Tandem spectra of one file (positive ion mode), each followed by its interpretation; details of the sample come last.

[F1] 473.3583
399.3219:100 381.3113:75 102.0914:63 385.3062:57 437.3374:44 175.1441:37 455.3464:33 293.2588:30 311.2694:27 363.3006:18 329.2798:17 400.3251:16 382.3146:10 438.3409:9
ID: Fragment formulas: 399.3219 C22H43N2O4+, 381.3113 C22H41N2O3+. Ion formula probably C25H49N2O6+. RT = 5.2 min

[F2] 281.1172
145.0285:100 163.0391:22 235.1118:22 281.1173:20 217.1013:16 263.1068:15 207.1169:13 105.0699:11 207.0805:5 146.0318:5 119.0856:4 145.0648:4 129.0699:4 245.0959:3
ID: The ion is C18H17O3+. RT = 5.7 min

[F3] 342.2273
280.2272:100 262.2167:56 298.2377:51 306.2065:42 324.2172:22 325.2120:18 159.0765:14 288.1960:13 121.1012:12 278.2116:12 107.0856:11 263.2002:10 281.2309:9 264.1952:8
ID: Peaks explained: 298.2377 C17H32NO3+, 280.2272 C17H30NO2+, 262.2167 C17H28NO+. Likely formula C18H31NO5 ([M+H]+, ion C18H32NO5+). RT = 5.1 min

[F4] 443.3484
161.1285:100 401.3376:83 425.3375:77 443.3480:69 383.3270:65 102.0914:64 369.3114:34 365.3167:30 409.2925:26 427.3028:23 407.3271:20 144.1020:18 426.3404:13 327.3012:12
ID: Peaks explained: 425.3375 C24H45N2O4+, 401.3376 C22H45N2O4+, 383.3270 C22H43N2O3+, 161.1285 C7H17N2O2+. Likely formula C24H46N2O5 ([M+H]+, ion C24H47N2O5+). RT = 5.5 min

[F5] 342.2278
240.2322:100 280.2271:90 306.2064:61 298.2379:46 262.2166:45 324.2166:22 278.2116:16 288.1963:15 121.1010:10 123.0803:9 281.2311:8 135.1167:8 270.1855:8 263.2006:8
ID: Peaks explained: 280.2271 C17H30NO2+, 240.2322 C15H30NO+. Likely formula C18H31NO5 ([M+H]+, ion C18H32NO5+). RT = 5.6 min

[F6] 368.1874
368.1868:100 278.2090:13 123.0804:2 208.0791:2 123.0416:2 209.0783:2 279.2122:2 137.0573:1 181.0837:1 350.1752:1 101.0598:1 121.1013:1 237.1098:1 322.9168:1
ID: The ion is C17H31NNaO4S+. This ion alone may not settle the call. RT = 5.4 min

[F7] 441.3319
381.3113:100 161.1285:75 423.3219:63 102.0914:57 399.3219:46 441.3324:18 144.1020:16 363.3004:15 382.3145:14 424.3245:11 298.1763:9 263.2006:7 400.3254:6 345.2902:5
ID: Fragments: 423.3219 C24H43N2O4+, 381.3113 C22H41N2O3+, 161.1285 C7H17N2O2+. Ion formula probably C24H45N2O5+. RT = 5.8 min

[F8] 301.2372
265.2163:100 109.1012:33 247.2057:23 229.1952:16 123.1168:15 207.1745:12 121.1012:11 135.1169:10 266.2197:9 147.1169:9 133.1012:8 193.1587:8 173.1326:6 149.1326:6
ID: Assigned ions: 265.2163 C17H29O2+, 109.1012 C8H13+. Likely formula C17H32O4 ([M+H]+, ion C17H33O4+). RT = 5.0 min

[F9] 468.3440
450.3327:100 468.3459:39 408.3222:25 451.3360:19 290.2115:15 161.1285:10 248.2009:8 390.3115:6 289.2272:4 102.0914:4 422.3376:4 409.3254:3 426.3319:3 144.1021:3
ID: Fragment formulas: 450.3327 C25H44N3O4+, 408.3222 C23H42N3O3+, 390.3115 C23H40N3O2+, 290.2115 C18H28NO2+, 248.2009 C16H26NO+, 161.1285 C7H17N2O2+. Ion formula probably C25H46N3O5+. RT = 5.6 min

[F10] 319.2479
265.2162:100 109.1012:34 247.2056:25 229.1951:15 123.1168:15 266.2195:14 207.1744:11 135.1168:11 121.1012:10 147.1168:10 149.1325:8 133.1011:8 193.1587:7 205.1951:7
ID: Assigned ions: 265.2162 C17H29O2+, 247.2056 C17H27O+, 229.1951 C17H25+, 207.1744 C14H23O+, 123.1168 C9H15+, 109.1012 C8H13+. Likely formula C17H34O5 ([M+H]+, ion C17H35O5+). RT = 5.1 min

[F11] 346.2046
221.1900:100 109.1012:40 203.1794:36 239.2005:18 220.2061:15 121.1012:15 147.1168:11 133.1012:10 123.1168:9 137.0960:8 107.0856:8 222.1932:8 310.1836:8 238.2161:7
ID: Main product ions: 221.1900 C15H25O+, 109.1012 C8H13+. The ion is C17H32NO4S+. RT = 5.3 min

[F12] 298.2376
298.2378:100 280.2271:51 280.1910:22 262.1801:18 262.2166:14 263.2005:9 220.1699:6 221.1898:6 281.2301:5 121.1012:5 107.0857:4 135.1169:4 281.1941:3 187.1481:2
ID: Fragments: 280.2271 C17H30NO2+, 262.2166 C17H28NO+. The ion is C17H32NO3+. RT = 5.3 min

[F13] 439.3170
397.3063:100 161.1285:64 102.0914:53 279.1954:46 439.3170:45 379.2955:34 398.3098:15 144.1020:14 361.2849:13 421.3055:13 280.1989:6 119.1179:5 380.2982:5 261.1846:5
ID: Ion formula probably C24H43N2O5+. RT = 5.6 min

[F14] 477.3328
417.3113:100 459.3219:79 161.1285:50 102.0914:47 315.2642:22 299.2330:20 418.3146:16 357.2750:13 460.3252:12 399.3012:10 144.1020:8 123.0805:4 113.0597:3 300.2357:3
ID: Fragment formulas: 459.3219 C27H43N2O4+, 417.3113 C25H41N2O3+, 161.1285 C7H17N2O2+. Ion formula probably C27H45N2O5+. RT = 5.8 min

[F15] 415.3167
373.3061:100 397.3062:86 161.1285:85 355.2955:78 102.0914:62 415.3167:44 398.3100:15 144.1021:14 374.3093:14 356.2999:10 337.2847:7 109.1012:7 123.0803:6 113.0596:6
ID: Main product ions: 397.3062 C22H41N2O4+, 373.3061 C20H41N2O4+, 355.2955 C20H39N2O3+, 161.1285 C7H17N2O2+, 144.1021 C7H14NO2+, 102.0914 C5H12NO+. Likely formula C22H42N2O5 ([M+H]+, ion C22H43N2O5+). RT = 5.3 min

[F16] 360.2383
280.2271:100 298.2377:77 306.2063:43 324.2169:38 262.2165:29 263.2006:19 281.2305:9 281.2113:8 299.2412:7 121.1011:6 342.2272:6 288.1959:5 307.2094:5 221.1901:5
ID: Fragment formulas: 306.2063 C18H28NO3+, 298.2377 C17H32NO3+, 280.2271 C17H30NO2+. Likely formula C18H33NO6 ([M+H]+, ion C18H34NO6+). RT = 5.3 min

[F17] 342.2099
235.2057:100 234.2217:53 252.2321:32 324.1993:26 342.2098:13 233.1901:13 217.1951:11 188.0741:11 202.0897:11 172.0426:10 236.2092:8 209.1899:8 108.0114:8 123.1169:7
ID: Peaks explained: 252.2321 C16H30NO+, 235.2057 C16H27O+, 234.2217 C16H28N+. The ion is C18H32NO3S+. RT = 5.9 min

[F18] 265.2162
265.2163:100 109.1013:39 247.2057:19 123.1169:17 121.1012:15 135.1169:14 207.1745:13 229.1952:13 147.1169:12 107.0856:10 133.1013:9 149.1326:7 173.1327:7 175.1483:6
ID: Fragments: 247.2057 C17H27O+, 109.1013 C8H13+. The ion is C17H29O2+. RT = 5.0 min

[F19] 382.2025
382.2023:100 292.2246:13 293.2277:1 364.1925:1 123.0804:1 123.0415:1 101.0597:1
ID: The ion is C18H33NNaO4S+. This ion alone may not settle the call. RT = 5.9 min

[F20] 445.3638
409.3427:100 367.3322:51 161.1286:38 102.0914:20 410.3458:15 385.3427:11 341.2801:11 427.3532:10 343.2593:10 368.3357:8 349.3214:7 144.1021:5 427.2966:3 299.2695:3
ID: Fragments: 409.3427 C24H45N2O3+, 367.3322 C22H43N2O2+, 161.1286 C7H17N2O2+. Likely formula C24H48N2O5 ([M+H]+, ion C24H49N2O5+). Class: Fatty Acyls. RT = 5.7 min

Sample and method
Sample origin: Streptomyces sp.
Mass spectrometer: Q Exactive
Preparation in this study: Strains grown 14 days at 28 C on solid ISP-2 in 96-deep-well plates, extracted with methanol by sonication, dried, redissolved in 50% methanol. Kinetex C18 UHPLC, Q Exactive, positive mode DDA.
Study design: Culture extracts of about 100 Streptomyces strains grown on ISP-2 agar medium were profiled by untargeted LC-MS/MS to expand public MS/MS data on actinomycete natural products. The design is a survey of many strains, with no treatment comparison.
Run details: method: C18 reversed phase, positive mode DDA, Q Exactive; material: culture extract; time: 14 days; extract: methanol; medium: ISP-2 agar
Data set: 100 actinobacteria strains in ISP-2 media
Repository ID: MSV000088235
